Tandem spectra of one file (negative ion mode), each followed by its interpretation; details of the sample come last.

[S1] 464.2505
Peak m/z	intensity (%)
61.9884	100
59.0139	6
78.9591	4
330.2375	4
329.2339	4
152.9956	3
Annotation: Not annotated. CE 27.5.

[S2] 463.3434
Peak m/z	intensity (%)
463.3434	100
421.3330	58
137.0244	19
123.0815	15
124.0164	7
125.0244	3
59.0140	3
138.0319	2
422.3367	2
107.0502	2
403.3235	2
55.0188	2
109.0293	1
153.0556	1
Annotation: The ion is C28H47O5-. Class: Prenol lipids. Estimated probability 0.95. CE 27.5.
Assigned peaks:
  463.3434 = C28H47O5- (precursor)
  421.3330 = C26H45O4- (loss of C2H2O)
  137.0244 = C7H5O3-
  125.0244 = C6H5O3-
  124.0164 = C6H4O3-•
  123.0815 = C8H11O-
  59.0140 = C2H3O2-

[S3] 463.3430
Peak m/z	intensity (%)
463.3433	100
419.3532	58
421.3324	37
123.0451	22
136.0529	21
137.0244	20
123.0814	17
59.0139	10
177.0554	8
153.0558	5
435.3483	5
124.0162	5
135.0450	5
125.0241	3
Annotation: Likely formula C28H48O5 ([M-H]-, ion C28H47O5-). Estimated probability 0.99. CE 27.5.
Assigned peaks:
  463.3433 = C28H47O5- (precursor)
  435.3483 = C27H47O4- (loss of CO)
  421.3324 = C26H45O4- (loss of C2H2O)
  419.3532 = C27H47O3- (loss of CO2)
  177.0554 = C10H9O3-
  153.0558 = C8H9O3-
  137.0244 = C7H5O3-
  136.0529 = C8H8O2-•
  135.0450 = C8H7O2-
  125.0241 = C6H5O3-
  123.0814 = C8H11O-
  123.0451 = C7H7O2-
  59.0139 = C2H3O2-

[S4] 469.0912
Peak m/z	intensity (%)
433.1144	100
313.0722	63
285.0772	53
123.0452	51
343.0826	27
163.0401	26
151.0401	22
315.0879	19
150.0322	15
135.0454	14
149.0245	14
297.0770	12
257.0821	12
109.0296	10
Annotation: Likely formula C21H22O10 ([M+Cl]-, ion C21H22ClO10-). Estimated probability 0.99. CE 27.5.
Assigned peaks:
  433.1144 = C21H21O10- (loss of HCl)
  343.0826 = C18H15O7-
  315.0879 = C17H15O6-
  313.0722 = C17H13O6-
  297.0770 = C17H13O5-
  285.0772 = C16H13O5-
  257.0821 = C15H13O4-
  163.0401 = C9H7O3-
  151.0401 = C8H7O3-
  150.0322 = C8H6O3-•
  149.0245 = C8H5O3-
  135.0454 = C8H7O2-
  123.0452 = C7H7O2-
  109.0296 = C6H5O2-

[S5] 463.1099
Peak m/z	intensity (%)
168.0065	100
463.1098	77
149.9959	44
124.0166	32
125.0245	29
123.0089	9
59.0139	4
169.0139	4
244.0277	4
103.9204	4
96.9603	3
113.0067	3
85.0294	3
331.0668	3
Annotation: Likely formula C18H24O14 ([M-H]-, ion C18H23O14-). Class: Benzene and substituted derivatives. Estimated probability 0.99. CE 27.5.
Assigned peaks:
  463.1098 = C18H23O14- (precursor)
  169.0139 = C7H5O5-
  168.0065 = C7H4O5-•
  125.0245 = C6H5O3-
  124.0166 = C6H4O3-•
  59.0139 = C2H3O2-

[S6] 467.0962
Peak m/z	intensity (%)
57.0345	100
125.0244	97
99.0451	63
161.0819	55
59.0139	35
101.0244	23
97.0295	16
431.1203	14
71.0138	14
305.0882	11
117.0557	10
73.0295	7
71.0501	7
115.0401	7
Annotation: [M+Cl]- of C18H24O12: Licoagroside B, Cc1occc(=O)c1OC1OC(COC(=O)CC(C)(O)CC(=O)O)C(O)C(O)C1O, or an isomer much like it. Estimated probability 0.98. CE 27.5.
Possible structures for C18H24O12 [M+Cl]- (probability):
  Licoagroside B, Cc1occc(=O)c1OC1OC(COC(=O)CC(C)(O)CC(=O)O)C(O)C(O)C1O 98%
  none of these 2%
Assigned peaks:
  431.1203 = C18H23O12- (loss of HCl)
  305.0882 = C12H17O9-
  161.0819 = C7H13O4-
  125.0244 = C6H5O3-
  117.0557 = C5H9O3-
  115.0401 = C5H7O3-
  101.0244 = C4H5O3-
  99.0451 = C5H7O2-
  97.0295 = C5H5O2-
  73.0295 = C3H5O2-
  71.0501 = C4H7O-
  71.0138 = C3H3O2-
  59.0139 = C2H3O2-
  57.0345 = C3H5O-

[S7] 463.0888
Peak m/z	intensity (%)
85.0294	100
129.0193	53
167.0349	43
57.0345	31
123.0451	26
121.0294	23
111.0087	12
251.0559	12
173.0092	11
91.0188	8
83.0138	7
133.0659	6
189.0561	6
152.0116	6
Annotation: Likely formula C21H20O12 ([M-H]-, ion C21H19O12-). Estimated probability 0.99. CE 27.5.
Assigned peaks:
  251.0559 = C12H11O6-
  189.0561 = C11H9O3-
  173.0092 = C6H5O6-
  167.0349 = C8H7O4-
  133.0659 = C9H9O-
  129.0193 = C5H5O4-
  123.0451 = C7H7O2-
  121.0294 = C7H5O2-
  111.0087 = C5H3O3-
  85.0294 = C4H5O2-
  83.0138 = C4H3O2-
  57.0345 = C3H5O-

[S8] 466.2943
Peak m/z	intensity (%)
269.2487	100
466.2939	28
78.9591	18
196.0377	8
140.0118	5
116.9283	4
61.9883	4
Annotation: Level 3: LPE 17:0 | C22H46NO7P | [M-H]-. CE 27.5.
Assigned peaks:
  466.2939 = C22H45NO7P- (precursor)
  269.2487 = C17H33O2-
  196.0377 = C5H11NO5P-
  140.0118 = C2H7NO4P-
  78.9591 = O3P-

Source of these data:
Study organism: Glycine max
Mass spectrometer: Q Exactive
Project: Reference metabolome of Glycine max, several tissues, redundant spectra removed
